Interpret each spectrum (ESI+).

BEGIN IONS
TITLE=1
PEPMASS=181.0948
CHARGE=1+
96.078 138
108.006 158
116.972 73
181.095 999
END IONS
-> Likely formula C7H14N2O2 ([M+Na]+, ion C7H14N2NaO2+). (p = 0.97). tR 19.3 min.
Candidates for C7H14N2O2 [M+Na]+, with the chance of each: 0.30 N-(diethylcarbamoyl)acetamide, CCN(CC)C(=O)NC(C)=O | 0.70 not listed
Peak formulas, by exact mass: 96.078: C4H11NNa+ (C3H3NO2 lost) | 108.006: C3H3NNaO2+ (C4H11N lost) | 181.095: C7H14N2NaO2+ (precursor)

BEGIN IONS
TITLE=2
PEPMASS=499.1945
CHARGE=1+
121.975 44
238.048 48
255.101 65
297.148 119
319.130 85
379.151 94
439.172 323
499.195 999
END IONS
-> The ion is C25H32NaO9+. (p = 0.98). tR 10.7 min.
Peak formulas, by exact mass: 238.048: C11H10O6+• | 255.101: C16H15O3+ | 297.148: C19H21O3+ | 319.130: C19H20NaO3+ | 379.151: C21H24NaO5+ | 439.172: C23H28NaO7+ (C2H4O2 lost) | 499.195: C25H32NaO9+ (precursor)

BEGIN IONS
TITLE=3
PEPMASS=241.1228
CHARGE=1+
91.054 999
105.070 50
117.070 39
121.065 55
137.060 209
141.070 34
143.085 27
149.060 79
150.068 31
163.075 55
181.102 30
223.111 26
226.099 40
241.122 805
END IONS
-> The ion is C16H17O2+. (p = 1.00). tR 13.5 min.
Peak formulas, by exact mass: 91.054: C7H7+ | 105.070: C8H9+ | 121.065: C8H9O+ | 137.060: C8H9O2+ | 149.060: C9H9O2+ (C7H8 lost) | 163.075: C10H11O2+ (C6H6 lost) | 241.122: C16H17O2+ (precursor)

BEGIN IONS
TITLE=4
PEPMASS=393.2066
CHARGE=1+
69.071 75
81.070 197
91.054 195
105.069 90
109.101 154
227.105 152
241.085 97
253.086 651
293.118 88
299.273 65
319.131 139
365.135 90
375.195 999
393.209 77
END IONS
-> The ion is C25H29O4+. Class: Stilbenes. (p = 0.99). tR 16.5 min.
Peak formulas, by exact mass: 69.071: C5H9+ | 81.070: C6H9+ | 91.054: C7H7+ | 105.069: C8H9+ | 109.101: C8H13+ | 241.085: C15H13O3+ | 253.086: C16H13O3+ | 293.118: C19H17O3+ | 375.195: C25H27O3+ (H2O lost) | 393.209: C25H29O4+ (precursor)

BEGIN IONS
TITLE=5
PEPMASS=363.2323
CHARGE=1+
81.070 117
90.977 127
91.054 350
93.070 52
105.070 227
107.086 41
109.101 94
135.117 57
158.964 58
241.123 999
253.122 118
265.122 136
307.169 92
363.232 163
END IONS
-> The ion is C25H31O2+. Class: Stilbenes. (p = 0.91). tR 12.9 min.
Peak formulas, by exact mass: 81.070: C6H9+ | 91.054: C7H7+ | 93.070: C7H9+ | 105.070: C8H9+ | 107.086: C8H11+ | 109.101: C8H13+ | 135.117: C10H15+ | 241.123: C16H17O2+ | 253.122: C17H17O2+ | 265.122: C18H17O2+ (C7H14 lost) | 307.169: C21H23O2+ (C4H8 lost) | 363.232: C25H31O2+ (precursor)

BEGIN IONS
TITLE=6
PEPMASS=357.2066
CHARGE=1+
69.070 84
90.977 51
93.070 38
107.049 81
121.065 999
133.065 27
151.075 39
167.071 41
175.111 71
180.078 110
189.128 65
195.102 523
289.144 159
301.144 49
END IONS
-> Level 2: C22H28O4 | [M+H]+ | COc1cc(CCc2ccc(OCC=C(C)C)cc2)cc(OC)c1OC A positional isomer or stereoisomer could give the same spectrum. (Phenylpropanoids and polyketides / Stilbenes). tR 14.3 min.
Peak formulas, by exact mass: 69.070: C5H9+ (*CC=C(C)C) | 107.049: C7H7O+ hydroxybenzyl | 121.065: C8H9O+ methoxybenzyl | 151.075: C9H11O2+ | 167.071: C9H11O3+ (*c1cc(OC)c(OC)c(OC)c1) | 175.111: C12H15O+ (*Cc1ccc(OCC=C(C)C)cc1) | 180.078: C10H12O3+• | 189.128: C13H17O+ (*CCc1ccc(OCC=C(C)C)cc1) | 195.102: C11H15O3+ (*CCc1cc(OC)c(OC)c(OC)c1) | 289.144: C17H21O4+ (*Oc1ccc(CCc2cc(OC)c(OC)c(OC)c2)cc1) | 301.144: C18H21O4+ (*COc1ccc(CCc2cc(OC)c(OC)c(OC)c2)cc1)

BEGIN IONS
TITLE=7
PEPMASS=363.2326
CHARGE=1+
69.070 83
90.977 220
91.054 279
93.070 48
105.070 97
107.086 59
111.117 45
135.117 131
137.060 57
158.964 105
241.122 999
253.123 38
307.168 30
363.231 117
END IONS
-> The ion is C25H31O2+. Class: Stilbenes. (p = 0.91). tR 15.6 min.
Peak formulas, by exact mass: 69.070: C5H9+ | 91.054: C7H7+ | 93.070: C7H9+ | 105.070: C8H9+ | 107.086: C8H11+ | 111.117: C8H15+ | 135.117: C10H15+ | 137.060: C8H9O2+ | 241.122: C16H17O2+ | 363.231: C25H31O2+ (precursor)

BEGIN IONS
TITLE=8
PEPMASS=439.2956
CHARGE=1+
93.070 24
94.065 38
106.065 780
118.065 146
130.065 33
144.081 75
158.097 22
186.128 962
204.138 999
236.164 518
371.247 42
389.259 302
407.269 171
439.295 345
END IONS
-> Likely formula C27H38N2O3 ([M+H]+, ion C27H39N2O3+). Class: Benzene and substituted derivatives. (p = 0.94). tR 9.8 min.
Peak formulas, by exact mass: 106.065: C7H8N+ | 118.065: C8H8N+ | 144.081: C10H10N+ | 186.128: C13H16N+ | 204.138: C13H18NO+ | 236.164: C14H22NO2+ | 389.259: C26H33N2O+ (CH6O2 lost) | 407.269: C26H35N2O2+ (CH4O lost) | 439.295: C27H39N2O3+ (precursor)

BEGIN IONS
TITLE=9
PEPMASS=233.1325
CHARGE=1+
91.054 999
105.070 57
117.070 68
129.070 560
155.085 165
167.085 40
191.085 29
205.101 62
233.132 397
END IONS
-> The ion is C18H17+. (p = 1.00). tR 9.7 min.
Peak formulas, by exact mass: 91.054: C7H7+ | 105.070: C8H9+ | 117.070: C9H9+ | 129.070: C10H9+ | 155.085: C12H11+ (C6H6 lost) | 167.085: C13H11+ (C5H6 lost) | 205.101: C16H13+ (C2H4 lost) | 233.132: C18H17+ (precursor)

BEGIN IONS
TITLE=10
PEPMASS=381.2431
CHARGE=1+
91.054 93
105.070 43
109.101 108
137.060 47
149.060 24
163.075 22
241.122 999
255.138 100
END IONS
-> The ion is C25H33O3+. Class: Stilbenes. (p = 0.95). tR 13.3 min.
Peak formulas, by exact mass: 91.054: C7H7+ | 105.070: C8H9+ | 109.101: C8H13+ | 137.060: C8H9O2+ | 241.122: C16H17O2+ | 255.138: C17H19O2+

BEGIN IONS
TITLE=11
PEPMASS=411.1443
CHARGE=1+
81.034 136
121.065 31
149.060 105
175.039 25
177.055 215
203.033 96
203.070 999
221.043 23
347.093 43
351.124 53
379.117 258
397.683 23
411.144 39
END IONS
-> Tentative composition C23H23O7+. (p = 0.81). tR 16.8 min.
Peak formulas, by exact mass: 81.034: C5H5O+ | 149.060: C9H9O2+ | 177.055: C10H9O3+ | 203.033: C11H7O4+ | 203.070: C12H11O3+ | 347.093: C21H15O5+ (C2H8O2 lost) | 351.124: C21H19O5+ (C2H4O2 lost) | 379.117: C22H19O6+ (CH4O lost) | 411.144: C23H23O7+ (precursor)

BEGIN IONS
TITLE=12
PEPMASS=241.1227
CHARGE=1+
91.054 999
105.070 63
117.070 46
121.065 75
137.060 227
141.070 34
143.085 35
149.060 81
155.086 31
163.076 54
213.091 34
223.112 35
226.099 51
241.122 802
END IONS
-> The ion is C16H17O2+. (p = 1.00). tR 12.9 min.
Peak formulas, by exact mass: 91.054: C7H7+ | 105.070: C8H9+ | 117.070: C9H9+ | 121.065: C8H9O+ | 137.060: C8H9O2+ | 149.060: C9H9O2+ (C7H8 lost) | 163.076: C10H11O2+ (C6H6 lost) | 241.122: C16H17O2+ (precursor)

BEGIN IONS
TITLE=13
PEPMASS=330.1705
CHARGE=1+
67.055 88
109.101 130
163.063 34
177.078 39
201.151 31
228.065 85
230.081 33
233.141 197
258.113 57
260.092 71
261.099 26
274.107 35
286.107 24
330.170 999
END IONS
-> The ion is C19H24NO4+. (p = 0.94). tR 14.6 min.
Peak formulas, by exact mass: 67.055: C5H7+ | 109.101: C8H13+ | 163.063: C9H9NO2+• | 177.078: C10H11NO2+• | 201.151: C14H19N+• | 228.065: C13H10NO3+ | 230.081: C13H12NO3+ | 233.141: C14H19NO2+• | 258.113: C15H16NO3+ (C4H8O lost) | 260.092: C14H14NO4+ (C5H10 lost) | 261.099: C14H15NO4+• | 274.107: C15H16NO4+ (C4H8 lost) | 286.107: C16H16NO4+ (C3H8 lost) | 330.170: C19H24NO4+ (precursor)

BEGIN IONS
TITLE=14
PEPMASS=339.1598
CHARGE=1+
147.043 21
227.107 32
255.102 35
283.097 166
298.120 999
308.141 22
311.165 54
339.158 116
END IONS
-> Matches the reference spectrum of Carinatone. Formula C21H24O5, ion [M+H-H2O]+, structure C=CCc1cc(OC)c(O)c(C(C)C(=O)c2ccc(OC)c(OC)c2)c1. Belongs to Phenylpropanoids and polyketides / Stilbenes. tR 14.2 min.
Peak formulas, by exact mass: 227.107: C15H15O2+ | 255.102: C16H15O3+ (C5H8O lost) | 283.097: C17H15O4+ (C4H8 lost) | 298.120: C18H18O4+• | 311.165: C20H23O3+ (CO lost) | 339.158: C21H23O4+ (precursor)

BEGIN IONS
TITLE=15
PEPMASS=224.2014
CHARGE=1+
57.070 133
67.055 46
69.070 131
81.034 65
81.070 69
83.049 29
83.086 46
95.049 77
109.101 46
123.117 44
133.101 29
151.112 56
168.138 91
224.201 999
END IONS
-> Level 2: Pellitorine | C14H25NO | [M+H]+ | CCCCCC=CC=CC(=O)NCC(C)C. Compound class: Fatty Acyls. tR 10.9 min.
Peak formulas, by exact mass: 57.070: C4H9+ | 67.055: C5H7+ | 69.070: C5H9+ | 81.034: C5H5O+ | 81.070: C6H9+ | 83.049: C5H7O+ | 83.086: C6H11+ | 95.049: C6H7O+ | 109.101: C8H13+ | 123.117: C9H15+ (*C=CC=CCCCCC) | 151.112: C10H15O+ (*C(=O)C=CC=CCCCCC) | 168.138: C10H18NO+ (C4H8 lost) | 224.201: C14H26NO+ (precursor)

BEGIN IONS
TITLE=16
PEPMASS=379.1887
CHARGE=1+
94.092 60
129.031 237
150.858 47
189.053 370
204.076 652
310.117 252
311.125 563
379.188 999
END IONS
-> C22H28O4, [M+Na]+, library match (level 2). SMILES COc1cc(CCc2ccc(OCC=C(C)C)cc2)cc(OC)c1OC Regioisomers cannot be ruled out by MS2. Belongs to Phenylpropanoids and polyketides > Stilbenes. tR 14.3 min.
Peak formulas, by exact mass: 129.031: C7H6NaO+ | 189.053: C9H10NaO3+ | 204.076: C10H13NaO3+• | 310.117: C17H19NaO4+• | 311.125: C17H20NaO4+ (C5H8 lost) | 379.188: C22H28NaO4+ (precursor)

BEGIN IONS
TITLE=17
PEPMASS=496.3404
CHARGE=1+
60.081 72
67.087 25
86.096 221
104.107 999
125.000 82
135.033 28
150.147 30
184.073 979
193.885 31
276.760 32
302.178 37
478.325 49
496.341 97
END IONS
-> Lipid: LPC 16:0 (C24H50NO7P, [M+H]+). tR 12.0 min.
Peak formulas, by exact mass: 60.081: C3H10N+ | 86.096: C5H12N+ | 104.107: C5H14NO+ | 125.000: C2H6O4P+ | 184.073: C5H15NO4P+ | 496.341: C24H51NO7P+ (precursor)

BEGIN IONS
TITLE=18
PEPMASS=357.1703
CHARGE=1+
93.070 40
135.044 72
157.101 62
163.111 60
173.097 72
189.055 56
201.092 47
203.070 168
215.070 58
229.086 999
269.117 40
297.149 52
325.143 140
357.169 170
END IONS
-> Level 3: related to the [M+H]+ ion of a known compound, C=CC(C)(CC1CC(C)C(=O)O1)c1c(O)c2c(C)cccc2oc1=O, with +CH2 (+14.0157 Da). 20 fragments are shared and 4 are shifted. That gives C21H24O5 ([M+H]+). Treat the relationship as a lead only. tR 12.2 min.
Peak formulas, by exact mass: 93.070: C7H9+ | 135.044: C8H7O2+ | 157.101: C12H13+ | 163.111: C11H15O+ | 173.097: C12H13O+ | 189.055: C11H9O3+ | 201.092: C13H13O2+ | 203.070: C12H11O3+ | 215.070: C13H11O3+ | 229.086: C14H13O3+ | 269.117: C17H17O3+ (C4H8O2 lost) | 297.149: C19H21O3+ (C2H4O2 lost) | 325.143: C20H21O4+ (CH4O lost) | 357.169: C21H25O5+ (precursor)

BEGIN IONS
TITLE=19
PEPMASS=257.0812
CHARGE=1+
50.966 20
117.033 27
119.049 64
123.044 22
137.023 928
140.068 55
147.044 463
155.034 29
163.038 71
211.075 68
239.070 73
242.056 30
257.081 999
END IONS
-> Level 2: isoliquiritigenin | C15H12O4 | [M+H]+ | O=C(C=Cc1ccc(O)cc1)c1ccc(O)cc1O Could also be Liquiritigenin (O=C1CC(c2ccc(O)cc2)Oc2cc(O)ccc21). Class: Linear 1,3-diarylpropanoids. tR 12.7 min.
Peak formulas, by exact mass: 117.033: C8H5O+ | 119.049: C8H7O+ | 123.044: C7H7O2+ | 137.023: C7H5O3+ | 147.044: C9H7O2+ | 155.034: C7H7O4+ | 163.038: C9H7O3+ (C6H6O lost) | 211.075: C14H11O2+ (CH2O2 lost) | 239.070: C15H11O3+ (H2O lost) | 257.081: C15H13O4+ (precursor)

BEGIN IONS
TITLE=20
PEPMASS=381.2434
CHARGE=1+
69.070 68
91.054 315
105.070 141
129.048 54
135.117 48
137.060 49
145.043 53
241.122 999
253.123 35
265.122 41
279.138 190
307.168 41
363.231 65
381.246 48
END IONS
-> The ion is C25H33O3+. Class: Stilbenes. (p = 0.95). tR 15.8 min.
Peak formulas, by exact mass: 69.070: C5H9+ | 91.054: C7H7+ | 105.070: C8H9+ | 135.117: C10H15+ | 137.060: C8H9O2+ | 241.122: C16H17O2+ | 265.122: C18H17O2+ | 279.138: C19H19O2+ | 363.231: C25H31O2+ (H2O lost) | 381.246: C25H33O3+ (precursor)

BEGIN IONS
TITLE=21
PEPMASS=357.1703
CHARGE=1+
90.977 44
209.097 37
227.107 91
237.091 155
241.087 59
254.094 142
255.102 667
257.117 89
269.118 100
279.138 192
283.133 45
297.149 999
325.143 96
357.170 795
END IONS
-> The ion is C21H25O5+. (p = 0.98). tR 10.7 min.
Peak formulas, by exact mass: 227.107: C15H15O2+ | 237.091: C16H13O2+ | 241.087: C15H13O3+ | 254.094: C16H14O3+• | 255.102: C16H15O3+ | 257.117: C16H17O3+ | 269.118: C17H17O3+ (C4H8O2 lost) | 279.138: C19H19O2+ (C2H6O3 lost) | 283.133: C18H19O3+ (C3H6O2 lost) | 297.149: C19H21O3+ (C2H4O2 lost) | 325.143: C20H21O4+ (CH4O lost) | 357.170: C21H25O5+ (precursor)

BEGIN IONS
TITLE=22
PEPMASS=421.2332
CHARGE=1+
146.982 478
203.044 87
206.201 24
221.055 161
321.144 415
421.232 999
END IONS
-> Likely formula C18H39O7P ([M+Na]+, ion C18H39NaO7P+). Class: Organic phosphoric acids and derivatives. (p = 1.00). tR 12.6 min.
Candidates for C18H39O7P [M+Na]+, with the chance of each: 0.17 Tri(butoxyethyl)phosphate, CCCCOCCOP(=O)(OCCOCCCC)OCCOCCCC | 0.83 not listed
Peak formulas, by exact mass: 146.982: C2H5NaO4P+ | 203.044: C6H13NaO4P+ | 221.055: C6H15NaO5P+ | 321.144: C12H27NaO6P+ | 421.232: C18H39NaO7P+ (precursor)

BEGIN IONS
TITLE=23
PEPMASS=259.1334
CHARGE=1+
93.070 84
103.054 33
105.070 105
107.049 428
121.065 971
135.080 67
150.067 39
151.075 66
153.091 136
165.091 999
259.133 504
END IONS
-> The ion is C16H19O3+. Class: Stilbenes. (p = 1.00). tR 15.4 min.
Peak formulas, by exact mass: 93.070: C7H9+ | 105.070: C8H9+ | 107.049: C7H7O+ | 121.065: C8H9O+ | 135.080: C9H11O+ | 151.075: C9H11O2+ | 153.091: C9H13O2+ | 165.091: C10H13O2+ (C6H6O lost) | 259.133: C16H19O3+ (precursor)

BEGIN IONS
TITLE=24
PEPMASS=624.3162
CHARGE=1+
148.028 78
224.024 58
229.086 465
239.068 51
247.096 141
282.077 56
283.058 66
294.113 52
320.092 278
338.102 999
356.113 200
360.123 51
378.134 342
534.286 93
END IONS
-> No confident match or formula. tR 12.4 min.

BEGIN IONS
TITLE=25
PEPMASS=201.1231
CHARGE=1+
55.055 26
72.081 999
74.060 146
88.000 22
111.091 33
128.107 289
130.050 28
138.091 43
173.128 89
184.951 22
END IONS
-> The ion is C9H17N2O3+. Class: Carboxylic acids and derivatives. (p = 1.00). tR 12.4 min.
Candidates for C9H16N2O3 [M+H]+, with the chance of each: 0.18 3-[(1R)-1-hydroxyethyl]-6-propan-2-ylpiperazine-2,5-dione, CC(C)C1NC(=O)C(C(C)O)NC1=O | 0.82 not listed
Peak formulas, by exact mass: 72.081: C4H10N+ | 74.060: C3H8NO+ | 128.107: C7H14NO+ (C2H3NO2 lost) | 138.091: C8H12NO+ (CH5NO2 lost) | 173.128: C8H17N2O2+ (CO lost)

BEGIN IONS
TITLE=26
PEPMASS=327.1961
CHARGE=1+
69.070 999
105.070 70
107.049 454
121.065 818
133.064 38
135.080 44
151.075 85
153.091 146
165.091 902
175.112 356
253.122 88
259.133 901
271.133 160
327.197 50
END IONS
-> The ion is C21H27O3+. Class: Stilbenes. (p = 0.99). tR 15.4 min.
Peak formulas, by exact mass: 69.070: C5H9+ | 105.070: C8H9+ | 107.049: C7H7O+ | 121.065: C8H9O+ | 135.080: C9H11O+ | 151.075: C9H11O2+ | 153.091: C9H13O2+ | 165.091: C10H13O2+ | 175.112: C12H15O+ | 253.122: C17H17O2+ (C4H10O lost) | 259.133: C16H19O3+ (C5H8 lost) | 271.133: C17H19O3+ (C4H8 lost) | 327.197: C21H27O3+ (precursor)

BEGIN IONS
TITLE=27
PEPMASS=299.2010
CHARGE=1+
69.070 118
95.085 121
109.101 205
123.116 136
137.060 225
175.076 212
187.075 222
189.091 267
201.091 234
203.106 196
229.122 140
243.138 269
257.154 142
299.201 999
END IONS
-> The ion is C20H27O2+. (p = 1.00). tR 12.5 min.
Peak formulas, by exact mass: 69.070: C5H9+ | 95.085: C7H11+ | 109.101: C8H13+ | 123.116: C9H15+ | 137.060: C8H9O2+ | 175.076: C11H11O2+ | 187.075: C12H11O2+ | 189.091: C12H13O2+ | 201.091: C13H13O2+ (C7H14 lost) | 203.106: C13H15O2+ (C7H12 lost) | 229.122: C15H17O2+ (C5H10 lost) | 243.138: C16H19O2+ (C4H8 lost) | 257.154: C17H21O2+ (C3H6 lost) | 299.201: C20H27O2+ (precursor)

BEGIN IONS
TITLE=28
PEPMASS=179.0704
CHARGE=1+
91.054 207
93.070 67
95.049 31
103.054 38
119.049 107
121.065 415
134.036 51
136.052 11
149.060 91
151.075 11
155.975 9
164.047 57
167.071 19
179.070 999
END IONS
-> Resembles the [M+H-H2O]+ spectrum of (3,5-dimethoxyphenyl)methan-1-ol (COc1cc(CO)cc(OC)c1, m/z 151.0754); the precursor differs by +CO. (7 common, 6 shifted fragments) Ion formula C10H11O3+. Treat the relationship as a lead only. tR 15.1 min.
Peak formulas, by exact mass: 91.054: C7H7+ (C3H4O3 lost) | 93.070: C7H9+ (C3H2O3 lost) | 95.049: C6H7O+ (C4H4O2 lost) | 119.049: C8H7O+ (C2H4O2 lost) | 121.065: C8H9O+ (C2H2O2 lost) | 134.036: C8H6O2+• | 149.060: C9H9O2+ (CH2O lost) | 151.075: C9H11O2+ (CO lost) | 164.047: C9H8O3+• | 179.070: C10H11O3+ (precursor)

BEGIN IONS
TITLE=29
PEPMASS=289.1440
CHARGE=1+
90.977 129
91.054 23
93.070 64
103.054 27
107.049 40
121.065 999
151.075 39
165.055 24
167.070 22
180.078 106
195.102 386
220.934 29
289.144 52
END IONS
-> The ion is C17H21O4+. Class: Stilbenes. (p = 1.00). tR 14.3 min.
Peak formulas, by exact mass: 93.070: C7H9+ | 121.065: C8H9O+ | 180.078: C10H12O3+• | 195.102: C11H15O3+ (C6H6O lost) | 289.144: C17H21O4+ (precursor)

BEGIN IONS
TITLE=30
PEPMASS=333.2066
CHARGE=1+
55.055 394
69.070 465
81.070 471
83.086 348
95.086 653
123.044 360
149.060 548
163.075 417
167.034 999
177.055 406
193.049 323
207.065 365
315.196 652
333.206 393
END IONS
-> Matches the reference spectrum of 6,8-dihydroxy-3-(10-hydroxyundecyl)-3,4-dihydroisochromen-1-one. Formula C20H30O5, ion [M+H-H2O]+, structure O1C(=O)c2c(O)cc(O)cc2CC1CCCCCCCCCC(C)O. Branching and double-bond position are not determined by this spectrum. Belongs to Benzenoids > Benzene and substituted derivatives. tR 10.6 min.
Peak formulas, by exact mass: 55.055: C4H7+ | 69.070: C5H9+ | 81.070: C6H9+ | 83.086: C6H11+ | 95.086: C7H11+ | 123.044: C7H7O2+ | 149.060: C9H9O2+ | 163.075: C10H11O2+ | 167.034: C8H7O4+ | 177.055: C10H9O3+ | 193.049: C10H9O4+ | 207.065: C11H11O4+ | 315.196: C20H27O3+ (H2O lost) | 333.206: C20H29O4+ (precursor)

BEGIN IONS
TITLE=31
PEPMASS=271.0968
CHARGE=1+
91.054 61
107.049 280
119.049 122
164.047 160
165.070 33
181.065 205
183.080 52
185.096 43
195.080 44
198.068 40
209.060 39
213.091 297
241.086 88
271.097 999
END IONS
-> Likely formula C16H14O4 ([M+H]+, ion C16H15O4+). (p = 0.84). tR 15.1 min.
Candidates for C16H14O4 [M+H]+, with the chance of each: 0.14 COc1cc(C=Cc2ccc(O)cc2)cc2c1OCO2 (in silico) | 0.86 not listed
Peak formulas, by exact mass: 91.054: C7H7+ | 107.049: C7H7O+ | 119.049: C8H7O+ | 164.047: C9H8O3+• | 165.070: C13H9+ | 181.065: C13H9O+ (C3H6O3 lost) | 183.080: C13H11O+ (C3H4O3 lost) | 185.096: C13H13O+ (C3H2O3 lost) | 195.080: C14H11O+ (C2H4O3 lost) | 198.068: C13H10O2+• | 209.060: C14H9O2+ (C2H6O2 lost) | 213.091: C14H13O2+ (C2H2O2 lost) | 241.086: C15H13O3+ (CH2O lost) | 271.097: C16H15O4+ (precursor)

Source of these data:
MS platform: Q Exactive
Preparation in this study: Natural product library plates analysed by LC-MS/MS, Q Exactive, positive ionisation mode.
Method: Q Exactive, positive mode
Material: natural product library plate
Project: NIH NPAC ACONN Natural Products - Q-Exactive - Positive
Tags: Natural Products
